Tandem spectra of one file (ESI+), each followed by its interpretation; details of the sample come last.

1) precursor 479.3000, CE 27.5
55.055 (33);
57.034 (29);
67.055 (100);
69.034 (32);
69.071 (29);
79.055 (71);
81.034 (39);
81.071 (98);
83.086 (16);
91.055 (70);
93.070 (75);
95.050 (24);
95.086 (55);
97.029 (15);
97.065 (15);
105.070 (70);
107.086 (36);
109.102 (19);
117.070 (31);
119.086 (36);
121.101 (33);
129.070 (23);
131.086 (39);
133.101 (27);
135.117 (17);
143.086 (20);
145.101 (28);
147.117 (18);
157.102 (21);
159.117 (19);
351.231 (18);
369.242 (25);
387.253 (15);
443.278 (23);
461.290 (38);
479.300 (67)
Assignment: Ion formula C27H43O7+; adduct and structure open.
Fragment ions: 479.300 C27H43O7+ (precursor); 461.290 C27H41O6+; 369.242 C24H33O3+; 159.117 C12H15+; 157.102 C12H13+; 147.117 C11H15+; 145.101 C11H13+; 143.086 C11H11+; 135.117 C10H15+; 133.101 C10H13+; 131.086 C10H11+; 129.070 C10H9+; 121.101 C9H13+; 119.086 C9H11+; 117.070 C9H9+; 109.102 C8H13+; 107.086 C8H11+; 105.070 C8H9+; 97.065 C6H9O+; 97.029 C5H5O2+; 95.086 C7H11+; 95.050 C6H7O+; 93.070 C7H9+; 91.055 C7H7+; 83.086 C6H11+; 81.071 C6H9+; 81.034 C5H5O+; 79.055 C6H7+; 69.071 C5H9+; 69.034 C4H5O+; 67.055 C5H7+; 57.034 C3H5O+; 55.055 C4H7+

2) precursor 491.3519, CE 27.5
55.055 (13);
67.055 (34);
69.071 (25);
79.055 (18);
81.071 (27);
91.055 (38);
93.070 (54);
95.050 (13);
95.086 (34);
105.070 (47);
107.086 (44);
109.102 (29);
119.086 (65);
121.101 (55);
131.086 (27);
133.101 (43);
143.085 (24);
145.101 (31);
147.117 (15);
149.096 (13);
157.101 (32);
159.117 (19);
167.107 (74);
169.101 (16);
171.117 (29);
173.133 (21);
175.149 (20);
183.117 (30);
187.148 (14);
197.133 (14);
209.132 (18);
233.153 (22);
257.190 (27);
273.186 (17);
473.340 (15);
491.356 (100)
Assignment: No confident match or formula.

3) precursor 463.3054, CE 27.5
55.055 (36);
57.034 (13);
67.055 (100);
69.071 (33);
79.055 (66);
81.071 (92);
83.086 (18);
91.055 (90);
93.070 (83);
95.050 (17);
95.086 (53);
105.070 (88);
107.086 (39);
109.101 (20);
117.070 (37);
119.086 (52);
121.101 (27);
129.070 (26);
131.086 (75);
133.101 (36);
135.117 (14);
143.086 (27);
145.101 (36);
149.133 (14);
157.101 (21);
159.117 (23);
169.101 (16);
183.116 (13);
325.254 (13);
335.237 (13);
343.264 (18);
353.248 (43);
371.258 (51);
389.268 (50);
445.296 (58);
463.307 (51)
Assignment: Ion formula C27H43O6+; adduct and structure open.
Fragment ions: 463.307 C27H43O6+ (precursor); 445.296 C27H41O5+; 389.268 C24H37O4+; 371.258 C24H35O3+; 353.248 C24H33O2+; 343.264 C23H35O2+; 335.237 C24H31O+; 325.254 C23H33O+; 183.116 C14H15+; 169.101 C13H13+; 159.117 C12H15+; 157.101 C12H13+; 149.133 C11H17+; 145.101 C11H13+; 143.086 C11H11+; 135.117 C10H15+; 133.101 C10H13+; 131.086 C10H11+; 129.070 C10H9+; 121.101 C9H13+; 119.086 C9H11+; 117.070 C9H9+; 109.101 C8H13+; 107.086 C8H11+; 105.070 C8H9+; 95.086 C7H11+; 95.050 C6H7O+; 93.070 C7H9+; 91.055 C7H7+; 83.086 C6H11+; 81.071 C6H9+; 79.055 C6H7+; 69.071 C5H9+; 67.055 C5H7+; 57.034 C3H5O+; 55.055 C4H7+

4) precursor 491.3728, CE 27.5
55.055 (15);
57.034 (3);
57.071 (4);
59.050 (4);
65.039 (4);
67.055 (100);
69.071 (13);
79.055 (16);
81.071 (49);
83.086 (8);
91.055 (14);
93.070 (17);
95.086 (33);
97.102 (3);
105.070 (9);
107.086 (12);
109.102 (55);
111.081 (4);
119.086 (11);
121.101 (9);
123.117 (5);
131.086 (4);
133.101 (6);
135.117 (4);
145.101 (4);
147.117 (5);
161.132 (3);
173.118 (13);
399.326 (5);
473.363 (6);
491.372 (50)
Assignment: Ion formula C30H51O5+; adduct and structure open.
Fragment ions: 491.372 C30H51O5+ (precursor); 473.363 C30H49O4+; 399.326 C27H43O2+; 173.118 C9H17O3+; 147.117 C11H15+; 133.101 C10H13+; 123.117 C9H15+; 121.101 C9H13+; 119.086 C9H11+; 109.102 C8H13+; 107.086 C8H11+; 105.070 C8H9+; 95.086 C7H11+; 93.070 C7H9+; 91.055 C7H7+; 83.086 C6H11+; 81.071 C6H9+; 79.055 C6H7+; 69.071 C5H9+; 67.055 C5H7+; 65.039 C5H5+; 55.055 C4H7+

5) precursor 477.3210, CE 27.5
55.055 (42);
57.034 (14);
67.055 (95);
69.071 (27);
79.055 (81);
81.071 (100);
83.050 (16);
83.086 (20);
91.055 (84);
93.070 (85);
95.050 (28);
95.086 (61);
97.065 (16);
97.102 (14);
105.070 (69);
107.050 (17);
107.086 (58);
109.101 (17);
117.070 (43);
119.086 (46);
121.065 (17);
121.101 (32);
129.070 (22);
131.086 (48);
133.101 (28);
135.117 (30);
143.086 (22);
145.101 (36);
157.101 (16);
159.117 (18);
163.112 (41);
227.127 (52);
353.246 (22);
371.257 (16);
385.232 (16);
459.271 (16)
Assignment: Ion formula C28H45O6+; adduct and structure open.
Fragment ions: 227.127 C12H19O4+; 163.112 C11H15O+; 159.117 C12H15+; 157.101 C12H13+; 145.101 C11H13+; 143.086 C11H11+; 135.117 C10H15+; 133.101 C10H13+; 131.086 C10H11+; 129.070 C10H9+; 121.101 C9H13+; 121.065 C8H9O+; 119.086 C9H11+; 117.070 C9H9+; 109.101 C8H13+; 107.086 C8H11+; 107.050 C7H7O+; 105.070 C8H9+; 97.102 C7H13+; 97.065 C6H9O+; 95.086 C7H11+; 95.050 C6H7O+; 93.070 C7H9+; 91.055 C7H7+; 83.086 C6H11+; 83.050 C5H7O+; 81.071 C6H9+; 79.055 C6H7+; 69.071 C5H9+; 67.055 C5H7+; 57.034 C3H5O+; 55.055 C4H7+

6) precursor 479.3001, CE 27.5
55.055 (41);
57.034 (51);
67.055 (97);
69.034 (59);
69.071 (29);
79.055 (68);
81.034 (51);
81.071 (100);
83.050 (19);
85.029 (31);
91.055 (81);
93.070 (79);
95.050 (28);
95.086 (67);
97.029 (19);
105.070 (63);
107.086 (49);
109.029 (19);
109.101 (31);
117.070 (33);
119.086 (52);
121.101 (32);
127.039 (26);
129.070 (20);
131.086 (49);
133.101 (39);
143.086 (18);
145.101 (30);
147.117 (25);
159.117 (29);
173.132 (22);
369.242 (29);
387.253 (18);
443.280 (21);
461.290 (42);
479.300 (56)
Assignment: Ion formula C27H43O7+; adduct and structure open.
Fragment ions: 479.300 C27H43O7+ (precursor); 461.290 C27H41O6+; 443.280 C27H39O5+; 387.253 C24H35O4+; 173.132 C13H17+; 159.117 C12H15+; 147.117 C11H15+; 145.101 C11H13+; 143.086 C11H11+; 133.101 C10H13+; 131.086 C10H11+; 129.070 C10H9+; 127.039 C6H7O3+; 121.101 C9H13+; 119.086 C9H11+; 117.070 C9H9+; 109.101 C8H13+; 109.029 C6H5O2+; 107.086 C8H11+; 105.070 C8H9+; 97.029 C5H5O2+; 95.086 C7H11+; 95.050 C6H7O+; 93.070 C7H9+; 91.055 C7H7+; 85.029 C4H5O2+; 83.050 C5H7O+; 81.071 C6H9+; 81.034 C5H5O+; 79.055 C6H7+; 69.071 C5H9+; 69.034 C4H5O+; 67.055 C5H7+; 57.034 C3H5O+; 55.055 C4H7+

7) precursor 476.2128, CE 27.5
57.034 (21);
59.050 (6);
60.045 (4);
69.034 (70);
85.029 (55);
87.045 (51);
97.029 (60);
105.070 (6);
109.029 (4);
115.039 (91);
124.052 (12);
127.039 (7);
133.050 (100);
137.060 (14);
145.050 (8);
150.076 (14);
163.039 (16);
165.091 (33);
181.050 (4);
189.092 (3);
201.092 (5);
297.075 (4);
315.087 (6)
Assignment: Ion C21H34NO11+, likely [M+NH4]+ of C21H30O11; structure open.
Candidates for C21H30O11 [M+NH4]+, with the chance of each: 2-Methoxy-4-allylphenyl 6-O-apio-furanosyl-glucopyranoside, C=CCc1ccc(OC2OC(COC3OCC(O)(CO)C3O)C(O)C(O)C2O)c(OC)c1, p=0.50; Gein, C=CCc1ccc(OC2OC(COC3OCC(O)C(O)C3O)C(O)C(O)C2O)c(OC)c1, p=0.04; none of these, p=0.46
Fragment ions: 201.092 C13H13O2+; 181.050 C9H9O4+; 165.091 C10H13O2+; 163.039 C9H7O3+; 150.076 C5H12NO4+; 145.050 C6H9O4+; 137.060 C8H9O2+; 133.050 C5H9O4+; 127.039 C6H7O3+; 124.052 C7H8O2+•; 115.039 C5H7O3+; 105.070 C8H9+; 97.029 C5H5O2+; 87.045 C4H7O2+; 85.029 C4H5O2+; 69.034 C4H5O+; 59.050 C3H7O+; 57.034 C3H5O+

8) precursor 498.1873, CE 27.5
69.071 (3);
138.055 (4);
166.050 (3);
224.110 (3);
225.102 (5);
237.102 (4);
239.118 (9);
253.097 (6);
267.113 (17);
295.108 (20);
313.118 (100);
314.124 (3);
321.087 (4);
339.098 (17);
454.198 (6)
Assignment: Unassigned.

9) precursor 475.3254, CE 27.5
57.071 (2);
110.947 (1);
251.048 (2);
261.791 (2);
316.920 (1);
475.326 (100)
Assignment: Not annotated.

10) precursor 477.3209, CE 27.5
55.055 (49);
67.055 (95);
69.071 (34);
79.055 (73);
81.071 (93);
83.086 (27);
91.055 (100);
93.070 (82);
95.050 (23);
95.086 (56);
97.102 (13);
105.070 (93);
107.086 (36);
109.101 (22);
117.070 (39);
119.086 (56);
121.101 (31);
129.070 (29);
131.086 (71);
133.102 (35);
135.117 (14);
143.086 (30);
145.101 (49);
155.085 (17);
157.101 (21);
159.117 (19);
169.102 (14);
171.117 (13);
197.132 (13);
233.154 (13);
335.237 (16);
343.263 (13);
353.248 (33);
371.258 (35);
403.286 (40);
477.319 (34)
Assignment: Ion formula C28H45O6+; adduct and structure open.
Fragment ions: 477.319 C28H45O6+ (precursor); 403.286 C25H39O4+; 371.258 C24H35O3+; 343.263 C23H35O2+; 233.154 C15H21O2+; 171.117 C13H15+; 169.102 C13H13+; 159.117 C12H15+; 157.101 C12H13+; 155.085 C12H11+; 145.101 C11H13+; 143.086 C11H11+; 135.117 C10H15+; 133.102 C10H13+; 131.086 C10H11+; 129.070 C10H9+; 121.101 C9H13+; 119.086 C9H11+; 117.070 C9H9+; 109.101 C8H13+; 107.086 C8H11+; 105.070 C8H9+; 97.102 C7H13+; 95.086 C7H11+; 95.050 C6H7O+; 93.070 C7H9+; 91.055 C7H7+; 83.086 C6H11+; 81.071 C6H9+; 79.055 C6H7+; 69.071 C5H9+; 67.055 C5H7+; 55.055 C4H7+

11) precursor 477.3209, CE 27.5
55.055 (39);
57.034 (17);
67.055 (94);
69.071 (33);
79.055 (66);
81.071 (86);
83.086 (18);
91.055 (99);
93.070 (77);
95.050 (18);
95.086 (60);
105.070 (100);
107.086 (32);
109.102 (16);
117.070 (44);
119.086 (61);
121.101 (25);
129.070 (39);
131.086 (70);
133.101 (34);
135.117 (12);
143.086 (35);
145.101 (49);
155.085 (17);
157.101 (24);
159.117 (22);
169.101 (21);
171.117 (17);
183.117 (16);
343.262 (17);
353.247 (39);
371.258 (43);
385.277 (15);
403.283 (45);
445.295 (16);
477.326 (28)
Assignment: Ion formula C28H45O6+; adduct and structure open.
Fragment ions: 477.326 C28H45O6+ (precursor); 445.295 C27H41O5+; 371.258 C24H35O3+; 183.117 C14H15+; 171.117 C13H15+; 169.101 C13H13+; 159.117 C12H15+; 157.101 C12H13+; 155.085 C12H11+; 145.101 C11H13+; 143.086 C11H11+; 135.117 C10H15+; 133.101 C10H13+; 131.086 C10H11+; 129.070 C10H9+; 121.101 C9H13+; 119.086 C9H11+; 117.070 C9H9+; 109.102 C8H13+; 107.086 C8H11+; 105.070 C8H9+; 95.086 C7H11+; 95.050 C6H7O+; 93.070 C7H9+; 91.055 C7H7+; 83.086 C6H11+; 81.071 C6H9+; 79.055 C6H7+; 69.071 C5H9+; 67.055 C5H7+; 57.034 C3H5O+; 55.055 C4H7+

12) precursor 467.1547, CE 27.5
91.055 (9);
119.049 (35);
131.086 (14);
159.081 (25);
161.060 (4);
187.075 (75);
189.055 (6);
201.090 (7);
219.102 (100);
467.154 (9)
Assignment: Ion formula C22H27O11+; adduct and structure open.
Fragment ions: 467.154 C22H27O11+ (precursor); 219.102 C13H15O3+; 201.090 C13H13O2+; 189.055 C11H9O3+; 187.075 C12H11O2+; 159.081 C11H11O+; 131.086 C10H11+; 119.049 C8H7O+; 91.055 C7H7+

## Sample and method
Source given for the study: Artocarpus heterophyllus
Mass spectrometer: Q Exactive
Title: Reference metabolome of Artocarpus heterophyllus, several tissues, redundant spectra removed
